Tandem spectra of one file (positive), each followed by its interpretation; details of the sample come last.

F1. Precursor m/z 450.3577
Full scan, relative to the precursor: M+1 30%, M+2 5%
peaks = [(60.081, 100, "C3H10N+"), (71.053, 2), (130.973, 2), (149.023, 6, "C8H5O3+"), (167.034, 2), (203.903, 2), (391.284, 7, "C24H39O4+ (loss of C3H9N)"), (450.359, 15, "C27H48NO4+ precursor")]
Call: The ion is C27H48NO4+. RT = 267 s CE 21.

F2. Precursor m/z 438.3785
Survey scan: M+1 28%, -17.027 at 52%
peaks = [(120.900, 18), (133.086, 21), (138.053, 13), (146.189, 13), (239.149, 65, "C10H23O6+"), (254.296, 16), (408.702, 14), (421.351, 100, "C23H49O6+ (loss of NH3)"), (438.378, 85, "C23H52NO6+ precursor")]
Call: Ion C23H52NO6+, likely [M+NH4]+ of C23H48O6; structure open. Likely class: Organooxygen compounds. RT = 267 s CE 21.
Ranked candidates for C23H48O6 [M+NH4]+: 2-[2-[2-[2-(2-tridecoxyethoxy)ethoxy]ethoxy]ethoxy]ethanol, CCCCCCCCCCCCCOCCOCCOCCOCCOCCO: 30%; CCCCCCC(C)CCCCCOCCOCCOCCOCCOCCO (in silico): 3%; something else: 67%

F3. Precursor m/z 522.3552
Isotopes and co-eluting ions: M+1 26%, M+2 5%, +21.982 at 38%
peaks = [(184.073, 100, "C5H15NO4P+"), (504.344, 3), (522.355, 63, "C26H53NO7P+ precursor")]
Call: The ion is C26H53NO7P+. Likely class: Glycerophospholipids. RT = 269 s CE 21.

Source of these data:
Source: Homo sapiens; human cytomegalovirus
MS platform: Thermo Orbitrap Exploris 240
Run details: time: 72 hours post infection; method: positive mode, reversed phase C18; treatment: HCMV infection with vehicle (water); strain: primary human foreskin fibroblasts (HFF); material: cultured primary fibroblast cells; chromatography: Reversed phase; Phenomenex Kinetex C18 (100 x 2.1mm,2.6um)
Study: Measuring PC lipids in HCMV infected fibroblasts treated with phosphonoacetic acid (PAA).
